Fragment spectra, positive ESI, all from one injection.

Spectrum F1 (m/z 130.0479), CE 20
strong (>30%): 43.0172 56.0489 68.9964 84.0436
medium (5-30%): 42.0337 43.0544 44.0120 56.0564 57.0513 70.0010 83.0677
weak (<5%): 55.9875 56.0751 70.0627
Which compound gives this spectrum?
Composition C5H8NO3+; not identified further. Estimated probability 0.94. Eluted at 2.2 min.
Peak assignments: m/z 84.0436 C4H6NO+ (loss of CH2O2) | m/z 68.9964 C3HO2+ (loss of C2H7NO) | m/z 56.0489 C3H6N+ (loss of C2H2O3) | m/z 44.0120 CH2NO+ (loss of C4H6O2) | m/z 43.0544 C3H7+ (loss of C2HNO3) | m/z 43.0172 C2H3O+ (loss of C3H5NO2) | m/z 42.0337 C2H4N+ (loss of C3H4O3)

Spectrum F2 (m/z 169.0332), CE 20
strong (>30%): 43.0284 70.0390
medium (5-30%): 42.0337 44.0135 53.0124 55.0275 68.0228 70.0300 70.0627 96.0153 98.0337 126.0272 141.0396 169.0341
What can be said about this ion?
Composition C5H5N4O3+; not identified further. Estimated probability 1.00. Eluted at 2.4 min.
Peak assignments: m/z 169.0341 C5H5N4O3+ precursor | m/z 141.0396 C4H5N4O2+ (loss of CO) | m/z 98.0337 C3H4N3O+ (loss of C2HNO2) | m/z 70.0300 C3H4NO+ (loss of C2HN3O2) | m/z 55.0275 C2H3N2+ (loss of C3H2N2O3) | m/z 53.0124 C2HN2+ (loss of C3H4N2O3) | m/z 44.0135 CH2NO+ (loss of C4H3N3O2) | m/z 42.0337 C2H4N+ (loss of C3HN3O3)

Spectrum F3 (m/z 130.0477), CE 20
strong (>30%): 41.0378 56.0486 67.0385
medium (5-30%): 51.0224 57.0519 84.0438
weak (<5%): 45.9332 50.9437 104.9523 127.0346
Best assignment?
C5H8NO3+; most likely C5H7NO3 as [M+H]+. No structure assigned. Estimated probability 0.96. Eluted at 2.5 min.
Peak assignments: m/z 84.0438 C4H6NO+ (loss of CH2O2) | m/z 56.0486 C3H6N+ (loss of C2H2O3) | m/z 51.0224 C4H3+ (loss of CH5NO3) | m/z 41.0378 C3H5+ (loss of C2H3NO3)
Chance of each structure for C5H7NO3 [M+H]+: Pyroglutamic acid, O=C1CCC(C(=O)O)N1 0.12 | 4-hydroxy-2,3-dihydro-1H-pyrrole-2-carboxylic acid, O=C(O)C1CC(O)=CN1 0.11 | 3,6-dihydro-2H-oxazine-6-carboxylic acid, O=C(O)C1C=CCNO1 0.06 | 6-oxa-1-azabicyclo[3.1.0]hexane-2-carboxylic acid, O=C(O)C1CCC2ON21 0.04 | 2-amino-3-oxopent-4-enoic acid, C=CC(=O)C(N)C(=O)O 0.03 | something else 0.64

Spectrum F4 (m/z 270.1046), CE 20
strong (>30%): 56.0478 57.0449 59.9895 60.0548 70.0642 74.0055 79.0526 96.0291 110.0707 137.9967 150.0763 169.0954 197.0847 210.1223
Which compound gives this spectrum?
Composition C9H17N3NaO5+; not identified further. This ion alone may not settle the call. Estimated probability 0.90. Eluted at 2.5 min.
Peak assignments: m/z 150.0763 C5H12NO4+ (loss of C4H5N2NaO) | m/z 110.0707 C5H8N3+ (loss of C4H9NaO5) | m/z 96.0291 CH6NO4+ (loss of C8H11N2NaO) | m/z 70.0642 C4H8N+ | m/z 57.0449 C2H5N2+ | m/z 56.0478 C3H6N+

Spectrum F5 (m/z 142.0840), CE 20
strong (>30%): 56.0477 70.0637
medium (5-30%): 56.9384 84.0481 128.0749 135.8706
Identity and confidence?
Composition C7H12NO2+; not identified further. Possibly formed in the source. Estimated probability 0.97. Eluted at 2.6 min.
Peak assignments: m/z 70.0637 C4H8N+ (loss of C3H4O2) | m/z 56.0477 C3H6N+ (loss of C4H6O2)

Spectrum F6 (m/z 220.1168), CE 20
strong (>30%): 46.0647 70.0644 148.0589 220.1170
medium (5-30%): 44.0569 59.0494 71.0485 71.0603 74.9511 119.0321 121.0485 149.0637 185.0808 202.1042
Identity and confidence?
Ion formula probably C9H18NO5+. Estimated probability 0.87. Eluted at 2.6 min.
Peak assignments: m/z 220.1170 C9H18NO5+ precursor | m/z 202.1042 C9H16NO4+ (loss of H2O) | m/z 185.0808 C9H13O4+ (loss of H2O + NH3) | m/z 148.0589 C5H10NO4+ (loss of C4H8O) | m/z 121.0485 C4H9O4+ (loss of C5H9NO) | m/z 119.0321 C4H7O4+ (loss of C5H11NO) | m/z 71.0485 C4H7O+ (loss of C5H11NO4) | m/z 70.0644 C4H8N+ (loss of C5H10O5) | m/z 59.0494 C3H7O+ (loss of C6H11NO4) | m/z 46.0647 C2H8N+ (loss of C7H10O5)

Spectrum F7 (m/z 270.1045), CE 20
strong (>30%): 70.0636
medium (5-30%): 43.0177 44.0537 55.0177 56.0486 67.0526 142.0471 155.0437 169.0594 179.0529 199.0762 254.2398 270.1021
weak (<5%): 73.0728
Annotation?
Composition C9H17N3NaO5+; not identified further. This ion alone may not settle the call. Estimated probability 0.91. Eluted at 2.6 min.
Peak assignments: m/z 270.1021 C9H17N3NaO5+ precursor | m/z 142.0471 C4H9NNaO3+ (loss of C5H8N2O2) | m/z 70.0636 C4H8N+ | m/z 56.0486 C3H6N+ | m/z 55.0177 C3H3O+ | m/z 43.0177 C2H3O+

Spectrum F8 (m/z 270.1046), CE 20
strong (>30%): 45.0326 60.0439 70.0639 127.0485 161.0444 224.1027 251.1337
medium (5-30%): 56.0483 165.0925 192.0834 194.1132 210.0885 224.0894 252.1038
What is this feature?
Composition C9H17N3NaO5+; not identified further. This ion alone may not settle the call. Estimated probability 0.95. Eluted at 2.6 min.
Peak assignments: m/z 210.0885 C9H12N3O3+ (loss of H5NaO2) | m/z 192.0834 C7H14NO5+ (loss of C2H3N2Na) | m/z 161.0444 C6H9O5+ (loss of C3H8N3Na) | m/z 70.0639 C4H8N+ | m/z 60.0439 C2H6NO+ | m/z 56.0483 C3H6N+ | m/z 45.0326 C2H5O+

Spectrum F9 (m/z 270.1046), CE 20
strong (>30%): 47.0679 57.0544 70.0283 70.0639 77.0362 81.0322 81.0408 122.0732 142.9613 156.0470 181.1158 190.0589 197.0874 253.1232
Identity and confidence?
Composition C9H17N3NaO5+; not identified further. This ion alone may not settle the call. Estimated probability 0.94. Eluted at 2.6 min.
Peak assignments: m/z 197.0874 C7H14N2NaO3+ (loss of C2H3NO2) | m/z 81.0408 C2H6N2Na+ (loss of C7H11NO5) | m/z 70.0639 C4H8N+ | m/z 70.0283 C3H4NO+

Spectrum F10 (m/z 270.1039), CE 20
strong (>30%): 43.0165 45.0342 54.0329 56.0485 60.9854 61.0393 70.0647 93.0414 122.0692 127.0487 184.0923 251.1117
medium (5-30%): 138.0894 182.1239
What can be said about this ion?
Composition C9H17N3NaO5+; not identified further. This ion alone may not settle the call. Estimated probability 0.96. Eluted at 2.7 min.
Peak assignments: m/z 182.1239 C7H17N3NaO+ (loss of C2O4) | m/z 93.0414 C3H6N2Na+ (loss of C6H11NO5) | m/z 70.0647 C4H8N+ | m/z 56.0485 C3H6N+ | m/z 45.0342 C2H5O+ | m/z 43.0165 C2H3O+

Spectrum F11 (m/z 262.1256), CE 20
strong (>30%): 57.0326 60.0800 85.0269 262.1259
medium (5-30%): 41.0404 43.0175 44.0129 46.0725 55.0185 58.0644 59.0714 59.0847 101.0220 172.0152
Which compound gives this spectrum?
Fragments are those of a acylcarnitine. Mass fits CAR 4:1;O2, C11H19NO6, as [M+H]+. Eluted at 2.7 min.
Peak assignments: m/z 262.1259 C11H20NO6+ precursor | m/z 101.0220 C4H5O3+ (loss of C7H15NO3) | m/z 85.0269 C4H5O2+ (loss of C7H15NO4) | m/z 60.0800 C3H10N+ | m/z 59.0847 C4H11+ | m/z 58.0644 C3H8N+ | m/z 57.0326 C3H5O+ | m/z 55.0185 C3H3O+ | m/z 44.0129 CH2NO+ | m/z 43.0175 C2H3O+

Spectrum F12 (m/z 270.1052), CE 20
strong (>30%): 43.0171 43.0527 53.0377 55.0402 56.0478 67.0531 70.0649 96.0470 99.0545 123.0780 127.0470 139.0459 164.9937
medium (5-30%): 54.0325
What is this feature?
Composition C9H17N3NaO5+; not identified further. This ion alone may not settle the call. Estimated probability 0.93. Eluted at 2.8 min.
Peak assignments: m/z 139.0459 C4H8N2NaO2+ (loss of C5H9NO3) | m/z 127.0470 C3H8N2NaO2+ (loss of C6H9NO3) | m/z 99.0545 C4H7N2O+ (loss of C5H10NNaO4) | m/z 70.0649 C4H8N+ | m/z 56.0478 C3H6N+ | m/z 43.0527 C3H7+ | m/z 43.0171 C2H3O+

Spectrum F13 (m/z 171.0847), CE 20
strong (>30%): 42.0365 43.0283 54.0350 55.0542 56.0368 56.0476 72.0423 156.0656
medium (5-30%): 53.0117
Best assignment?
Composition C6H11N4O2+; not identified further. Class: Diazines. Estimated probability 1.00. Eluted at 2.8 min.
Peak assignments: m/z 56.0476 C3H6N+ (loss of C3H5N3O2) | m/z 55.0542 C4H7+ (loss of C2H4N4O2) | m/z 54.0350 C3H4N+ (loss of C3H7N3O2) | m/z 53.0117 C2HN2+ (loss of C4H10N2O2)

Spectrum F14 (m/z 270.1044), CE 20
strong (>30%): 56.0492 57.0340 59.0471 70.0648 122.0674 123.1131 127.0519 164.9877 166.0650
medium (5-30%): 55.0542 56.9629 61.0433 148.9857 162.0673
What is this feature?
Composition C9H17N3NaO5+; not identified further. This ion alone may not settle the call. Estimated probability 0.92. Eluted at 2.8 min.
Peak assignments: m/z 162.0673 C8H8N3O+ (loss of CH9NaO4) | m/z 122.0674 C4H9N3Na+ (loss of C5H8O5) | m/z 70.0648 C4H8N+ | m/z 57.0340 C3H5O+ | m/z 56.0492 C3H6N+ | m/z 55.0542 C4H7+

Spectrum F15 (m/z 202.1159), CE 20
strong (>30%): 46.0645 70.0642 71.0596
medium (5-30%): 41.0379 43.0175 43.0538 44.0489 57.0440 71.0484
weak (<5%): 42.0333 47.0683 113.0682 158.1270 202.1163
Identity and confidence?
C8H16N3O3+; most likely C8H15N3O3 as [M+H]+. No structure assigned. Class: Carboxylic acids and derivatives. Estimated probability 0.97. Eluted at 2.8 min.
Peak assignments: m/z 202.1163 C8H16N3O3+ precursor | m/z 71.0596 C3H7N2+ (loss of C5H9NO3) | m/z 71.0484 C4H7O+ (loss of C4H9N3O2) | m/z 70.0642 C4H8N+ (loss of C4H8N2O3) | m/z 57.0440 C2H5N2+ (loss of C6H11NO3) | m/z 46.0645 C2H8N+ (loss of C6H8N2O3) | m/z 44.0489 C2H6N+ (loss of C6H10N2O3) | m/z 43.0538 C3H7+ (loss of C5H9N3O3) | m/z 43.0175 C2H3O+ (loss of C6H13N3O2) | m/z 41.0379 C3H5+ (loss of C5H11N3O3)
Chance of each structure for C8H15N3O3 [M+H]+: 2-Oxo-5-(3,3-dimethylguanidine-1-yl)pentanoic acid, CN(C)C(N)=NCCCC(=O)C(=O)O 0.35 | 5-(3,3'-dimethylguanidino)-2-oxopentanoate, CN=C(NC)NCCCC(=O)C(=O)O 0.26 | CN(C)NC=NCCCC(=O)C(=O)O 0.05 | something else 0.34

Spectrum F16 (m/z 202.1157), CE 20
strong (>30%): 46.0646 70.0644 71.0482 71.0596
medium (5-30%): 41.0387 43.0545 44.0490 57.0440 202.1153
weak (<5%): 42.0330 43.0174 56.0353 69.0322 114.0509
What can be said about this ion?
C8H16N3O3+; most likely C8H15N3O3 as [M+H]+. No structure assigned. Class: Carboxylic acids and derivatives. Estimated probability 0.97. Eluted at 2.8 min.
Peak assignments: m/z 202.1153 C8H16N3O3+ precursor | m/z 71.0596 C3H7N2+ (loss of C5H9NO3) | m/z 71.0482 C4H7O+ (loss of C4H9N3O2) | m/z 70.0644 C4H8N+ (loss of C4H8N2O3) | m/z 69.0322 C4H5O+ (loss of C4H11N3O2) | m/z 57.0440 C2H5N2+ (loss of C6H11NO3) | m/z 46.0646 C2H8N+ (loss of C6H8N2O3) | m/z 44.0490 C2H6N+ (loss of C6H10N2O3) | m/z 43.0545 C3H7+ (loss of C5H9N3O3) | m/z 43.0174 C2H3O+ (loss of C6H13N3O2) | m/z 41.0387 C3H5+ (loss of C5H11N3O3)
Chance of each structure for C8H15N3O3 [M+H]+: 2-Oxo-5-(3,3-dimethylguanidine-1-yl)pentanoic acid, CN(C)C(N)=NCCCC(=O)C(=O)O 0.34 | 5-(3,3'-dimethylguanidino)-2-oxopentanoate, CN=C(NC)NCCCC(=O)C(=O)O 0.26 | CN(C)NC=NCCCC(=O)C(=O)O 0.05 | something else 0.35

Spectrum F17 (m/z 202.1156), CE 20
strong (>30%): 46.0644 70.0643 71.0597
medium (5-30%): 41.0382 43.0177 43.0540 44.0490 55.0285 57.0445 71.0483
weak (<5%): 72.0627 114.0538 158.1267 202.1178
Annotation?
C8H16N3O3+; most likely C8H15N3O3 as [M+H]+. No structure assigned. Class: Carboxylic acids and derivatives. Estimated probability 0.96. Eluted at 2.8 min.
Peak assignments: m/z 202.1178 C8H16N3O3+ precursor | m/z 158.1267 C7H16N3O+ (loss of CO2) | m/z 114.0538 C5H8NO2+ (loss of C3H8N2O) | m/z 71.0597 C3H7N2+ (loss of C5H9NO3) | m/z 71.0483 C4H7O+ (loss of C4H9N3O2) | m/z 70.0643 C4H8N+ (loss of C4H8N2O3) | m/z 57.0445 C2H5N2+ (loss of C6H11NO3) | m/z 55.0285 C2H3N2+ (loss of C6H13NO3) | m/z 46.0644 C2H8N+ (loss of C6H8N2O3) | m/z 44.0490 C2H6N+ (loss of C6H10N2O3) | m/z 43.0540 C3H7+ (loss of C5H9N3O3) | m/z 43.0177 C2H3O+ (loss of C6H13N3O2) | m/z 41.0382 C3H5+ (loss of C5H11N3O3)
Chance of each structure for C8H15N3O3 [M+H]+: 2-Oxo-5-(3,3-dimethylguanidine-1-yl)pentanoic acid, CN(C)C(N)=NCCCC(=O)C(=O)O 0.34 | 5-(3,3'-dimethylguanidino)-2-oxopentanoate, CN=C(NC)NCCCC(=O)C(=O)O 0.26 | CN(C)NC=NCCCC(=O)C(=O)O 0.05 | something else 0.35

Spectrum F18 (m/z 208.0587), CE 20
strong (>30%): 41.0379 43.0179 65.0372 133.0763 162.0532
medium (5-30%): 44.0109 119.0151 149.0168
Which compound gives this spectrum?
Level 4: C10H9NO4 | [M+H]+. Eluted at 2.8 min.
Peak assignments: m/z 162.0532 C9H8NO2+ (loss of CH2O2) | m/z 65.0372 C5H5+ (loss of C5H5NO4) | m/z 43.0179 C2H3O+ (loss of C8H7NO3) | m/z 41.0379 C3H5+ (loss of C7H5NO4)

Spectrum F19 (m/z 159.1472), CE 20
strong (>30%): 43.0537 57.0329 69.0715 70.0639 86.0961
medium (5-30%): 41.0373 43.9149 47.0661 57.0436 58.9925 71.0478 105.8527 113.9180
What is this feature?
C8H19N2O+; most likely C8H18N2O as [M+H]+. No structure assigned. Estimated probability 0.91. Eluted at 2.8 min.
Peak assignments: m/z 86.0961 C5H12N+ (loss of C3H7NO) | m/z 71.0478 C4H7O+ (loss of C4H12N2) | m/z 70.0639 C4H8N+ (loss of C4H11NO) | m/z 57.0436 C2H5N2+ (loss of C6H14O) | m/z 57.0329 C3H5O+ (loss of C5H14N2) | m/z 43.0537 C3H7+ (loss of C5H12N2O) | m/z 41.0373 C3H5+ (loss of C5H14N2O)

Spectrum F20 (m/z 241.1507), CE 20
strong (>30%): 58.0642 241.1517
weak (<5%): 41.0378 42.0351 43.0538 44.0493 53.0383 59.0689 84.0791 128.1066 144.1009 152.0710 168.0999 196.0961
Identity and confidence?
Composition C12H21N2O3+; not identified further. Class: Carboxylic acids and derivatives. Estimated probability 1.00. Eluted at 2.8 min.
Peak assignments: m/z 241.1517 C12H21N2O3+ precursor | m/z 196.0961 C10H14NO3+ (loss of C2H7N) | m/z 168.0999 C9H14NO2+ (loss of C3H7NO) | m/z 128.1066 C7H14NO+ (loss of C5H7NO2) | m/z 84.0791 C5H10N+ (loss of C7H11NO3) | m/z 58.0642 C3H8N+ (loss of C9H13NO3) | m/z 53.0383 C4H5+ (loss of C8H16N2O3) | m/z 42.0351 C2H4N+ (loss of C10H17NO3) | m/z 41.0378 C3H5+
Chance of each structure: N,N-dimethyl-prolyl-proline, C[N+]1(C)CCCC1C(=O)N1CCCC1C(=O)O as [M]+ 0.30 | CN(C)CCC=CC(=O)N1CCCC1C(=O)O as [M+H]+ (in silico) 0.03 | something else 0.67

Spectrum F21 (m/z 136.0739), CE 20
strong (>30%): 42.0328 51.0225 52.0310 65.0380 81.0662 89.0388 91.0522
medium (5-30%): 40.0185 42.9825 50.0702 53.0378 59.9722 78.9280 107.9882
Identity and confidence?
Composition C8H10NO+; not identified further. Estimated probability 0.94. Eluted at 2.9 min.
Peak assignments: m/z 91.0522 C7H7+ (loss of CH3NO) | m/z 89.0388 C7H5+ (loss of CH5NO) | m/z 65.0380 C5H5+ (loss of C3H5NO) | m/z 53.0378 C4H5+ (loss of C4H5NO) | m/z 51.0225 C4H3+ (loss of C4H7NO) | m/z 42.0328 C2H4N+ (loss of C6H6O) | m/z 40.0185 C2H2N+ (loss of C6H8O)

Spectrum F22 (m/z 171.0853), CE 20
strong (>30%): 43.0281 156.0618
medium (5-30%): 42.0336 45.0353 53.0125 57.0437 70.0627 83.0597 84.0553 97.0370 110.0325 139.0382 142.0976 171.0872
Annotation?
Composition C6H11N4O2+; not identified further. Class: Diazines. Estimated probability 1.00. Eluted at 2.9 min.
Peak assignments: m/z 171.0872 C6H11N4O2+ precursor | m/z 110.0325 C4H4N3O+ (loss of C2H7NO) | m/z 84.0553 C3H6N3+ (loss of C3H5NO2) | m/z 83.0597 C4H7N2+ (loss of C2H4N2O2) | m/z 57.0437 C2H5N2+ (loss of C4H6N2O2) | m/z 53.0125 C2HN2+ (loss of C4H10N2O2) | m/z 42.0336 C2H4N+ (loss of C4H7N3O2)

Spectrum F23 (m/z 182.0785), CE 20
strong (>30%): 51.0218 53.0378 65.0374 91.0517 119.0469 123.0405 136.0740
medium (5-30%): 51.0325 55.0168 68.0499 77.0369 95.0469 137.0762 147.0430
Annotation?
C9H12NO3+; most likely C9H11NO3 as [M+H]+. No structure assigned. Class: Carboxylic acids and derivatives. Estimated probability 0.97. Eluted at 2.9 min.
Peak assignments: m/z 147.0430 C9H7O2+ (loss of H2O + NH3) | m/z 136.0740 C8H10NO+ (loss of CH2O2) | m/z 119.0469 C8H7O+ (loss of CH5NO2) | m/z 95.0469 C6H7O+ (loss of C3H5NO2) | m/z 77.0369 C6H5+ (loss of C3H7NO3) | m/z 68.0499 C4H6N+ (loss of C5H6O3) | m/z 65.0374 C5H5+ (loss of C4H7NO3) | m/z 55.0168 C3H3O+ (loss of C6H9NO2) | m/z 53.0378 C4H5+ (loss of C5H7NO3) | m/z 51.0218 C4H3+ (loss of C5H9NO3)
Chance of each structure for C9H11NO3 [M+H]+: Tyrosine, NC(Cc1ccc(O)cc1)C(=O)O 0.35 | something else 0.65

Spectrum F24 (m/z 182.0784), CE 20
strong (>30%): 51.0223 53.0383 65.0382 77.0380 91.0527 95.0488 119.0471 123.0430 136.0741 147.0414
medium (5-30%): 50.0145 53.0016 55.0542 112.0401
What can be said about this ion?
Level 3: related to the [M+H]+ ion of Metyrosine, CC(N)(Cc1ccc(O)cc1)C(=O)O, with -CH2 (-14.0157 Da). Likely C9H11NO3, observed as [M+H]+. The link is tentative. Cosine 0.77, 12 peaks. Eluted at 2.9 min.
Peak assignments: m/z 136.0741 C8H10NO+ (loss of CH2O2) | m/z 123.0430 C7H7O2+ (loss of C2H5NO) | m/z 119.0471 C8H7O+ (loss of CH5NO2) | m/z 95.0488 C6H7O+ (loss of C3H5NO2) | m/z 91.0527 C7H7+ (loss of C2H5NO3) | m/z 77.0380 C6H5+ (loss of C3H7NO3) | m/z 65.0382 C5H5+ (loss of C4H7NO3) | m/z 53.0383 C4H5+ (loss of C5H7NO3) | m/z 51.0223 C4H3+ (loss of C5H9NO3)

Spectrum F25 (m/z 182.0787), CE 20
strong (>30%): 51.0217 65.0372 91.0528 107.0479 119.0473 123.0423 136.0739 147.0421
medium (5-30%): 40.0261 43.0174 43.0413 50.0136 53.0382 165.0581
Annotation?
Composition C9H12NO3+; not identified further. Class: Carboxylic acids and derivatives. Estimated probability 1.00. Eluted at 2.9 min.
Peak assignments: m/z 147.0421 C9H7O2+ (loss of H2O + NH3) | m/z 136.0739 C8H10NO+ (loss of CH2O2) | m/z 123.0423 C7H7O2+ (loss of C2H5NO) | m/z 119.0473 C8H7O+ (loss of CH5NO2) | m/z 107.0479 C7H7O+ (loss of C2H5NO2) | m/z 91.0528 C7H7+ (loss of C2H5NO3) | m/z 65.0372 C5H5+ (loss of C4H7NO3) | m/z 53.0382 C4H5+ (loss of C5H7NO3) | m/z 51.0217 C4H3+ (loss of C5H9NO3) | m/z 43.0174 C2H3O+ (loss of C7H9NO2)

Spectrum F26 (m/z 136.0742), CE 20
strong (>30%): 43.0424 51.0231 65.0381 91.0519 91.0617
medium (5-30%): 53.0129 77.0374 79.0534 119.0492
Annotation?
Composition C8H10NO+; not identified further. Estimated probability 1.00. Eluted at 3.0 min.
Peak assignments: m/z 119.0492 C8H7O+ (loss of NH3) | m/z 91.0519 C7H7+ (loss of CH3NO) | m/z 79.0534 C6H7+ (loss of C2H3NO) | m/z 77.0374 C6H5+ (loss of C2H5NO) | m/z 65.0381 C5H5+ (loss of C3H5NO) | m/z 51.0231 C4H3+ (loss of C4H7NO)

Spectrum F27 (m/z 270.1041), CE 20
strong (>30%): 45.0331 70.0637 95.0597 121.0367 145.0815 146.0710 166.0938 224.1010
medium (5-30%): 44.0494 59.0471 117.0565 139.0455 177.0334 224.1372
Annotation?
Composition C9H17N3NaO5+; not identified further. This ion alone may not settle the call. Estimated probability 0.93. Eluted at 3.0 min.
Peak assignments: m/z 224.1010 C8H15N3NaO3+ (loss of CH2O2) | m/z 166.0938 C6H13N3NaO+ (loss of C3H4O4) | m/z 146.0710 C8H8N3+ (loss of CH9NaO5) | m/z 139.0455 C4H8N2NaO2+ (loss of C5H9NO3) | m/z 121.0367 C4H6N2NaO+ (loss of C5H11NO4) | m/z 95.0597 C5H7N2+ (loss of C4H10NNaO5) | m/z 70.0637 C4H8N+ | m/z 45.0331 C2H5O+ | m/z 44.0494 C2H6N+

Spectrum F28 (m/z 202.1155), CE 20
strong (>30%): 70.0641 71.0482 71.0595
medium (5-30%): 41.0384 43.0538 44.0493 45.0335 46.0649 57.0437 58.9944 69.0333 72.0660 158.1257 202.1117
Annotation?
C8H16N3O3+; most likely C8H15N3O3 as [M+H]+. No structure assigned. Class: Carboxylic acids and derivatives. Estimated probability 0.97. Eluted at 3.0 min.
Peak assignments: m/z 71.0595 C3H7N2+ (loss of C5H9NO3) | m/z 71.0482 C4H7O+ (loss of C4H9N3O2) | m/z 70.0641 C4H8N+ (loss of C4H8N2O3) | m/z 69.0333 C4H5O+ (loss of C4H11N3O2) | m/z 57.0437 C2H5N2+ (loss of C6H11NO3) | m/z 46.0649 C2H8N+ (loss of C6H8N2O3) | m/z 45.0335 C2H5O+ (loss of C6H11N3O2) | m/z 44.0493 C2H6N+ (loss of C6H10N2O3) | m/z 43.0538 C3H7+ (loss of C5H9N3O3) | m/z 41.0384 C3H5+ (loss of C5H11N3O3)
Chance of each structure for C8H15N3O3 [M+H]+: 2-Oxo-5-(3,3-dimethylguanidine-1-yl)pentanoic acid, CN(C)C(N)=NCCCC(=O)C(=O)O 0.34 | 5-(3,3'-dimethylguanidino)-2-oxopentanoate, CN=C(NC)NCCCC(=O)C(=O)O 0.26 | CN(C)NC=NCCCC(=O)C(=O)O 0.05 | something else 0.35

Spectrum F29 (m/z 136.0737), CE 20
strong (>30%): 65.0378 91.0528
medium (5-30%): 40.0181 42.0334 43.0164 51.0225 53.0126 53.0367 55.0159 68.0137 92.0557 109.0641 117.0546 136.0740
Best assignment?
Composition C8H10NO+; not identified further. Estimated probability 1.00. Eluted at 3.0 min.
Peak assignments: m/z 136.0740 C8H10NO+ precursor | m/z 109.0641 C7H9O+ (loss of HCN) | m/z 91.0528 C7H7+ (loss of CH3NO) | m/z 68.0137 C3H2NO+ (loss of C5H8) | m/z 65.0378 C5H5+ (loss of C3H5NO) | m/z 55.0159 C3H3O+ (loss of C5H7N) | m/z 53.0367 C4H5+ (loss of C4H5NO) | m/z 51.0225 C4H3+ (loss of C4H7NO) | m/z 43.0164 C2H3O+ (loss of C6H7N) | m/z 42.0334 C2H4N+ (loss of C6H6O) | m/z 40.0181 C2H2N+ (loss of C6H8O)

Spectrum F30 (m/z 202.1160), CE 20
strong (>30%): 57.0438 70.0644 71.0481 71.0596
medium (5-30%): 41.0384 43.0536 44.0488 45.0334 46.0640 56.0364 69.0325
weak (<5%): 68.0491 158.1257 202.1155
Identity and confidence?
C8H16N3O3+; most likely C8H15N3O3 as [M+H]+. No structure assigned. Class: Carboxylic acids and derivatives. Estimated probability 0.98. Eluted at 3.0 min.
Peak assignments: m/z 202.1155 C8H16N3O3+ precursor | m/z 71.0596 C3H7N2+ (loss of C5H9NO3) | m/z 71.0481 C4H7O+ (loss of C4H9N3O2) | m/z 70.0644 C4H8N+ (loss of C4H8N2O3) | m/z 69.0325 C4H5O+ (loss of C4H11N3O2) | m/z 57.0438 C2H5N2+ (loss of C6H11NO3) | m/z 46.0640 C2H8N+ (loss of C6H8N2O3) | m/z 45.0334 C2H5O+ (loss of C6H11N3O2) | m/z 44.0488 C2H6N+ (loss of C6H10N2O3) | m/z 43.0536 C3H7+ (loss of C5H9N3O3) | m/z 41.0384 C3H5+ (loss of C5H11N3O3)
Chance of each structure for C8H15N3O3 [M+H]+: 2-Oxo-5-(3,3-dimethylguanidine-1-yl)pentanoic acid, CN(C)C(N)=NCCCC(=O)C(=O)O 0.35 | 5-(3,3'-dimethylguanidino)-2-oxopentanoate, CN=C(NC)NCCCC(=O)C(=O)O 0.26 | CN(C)NC=NCCCC(=O)C(=O)O 0.05 | something else 0.34

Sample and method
Source: Homo sapiens
MS platform: Bruker TIMS tof MS
Material: urine
Extract: FASP filtrate
Sample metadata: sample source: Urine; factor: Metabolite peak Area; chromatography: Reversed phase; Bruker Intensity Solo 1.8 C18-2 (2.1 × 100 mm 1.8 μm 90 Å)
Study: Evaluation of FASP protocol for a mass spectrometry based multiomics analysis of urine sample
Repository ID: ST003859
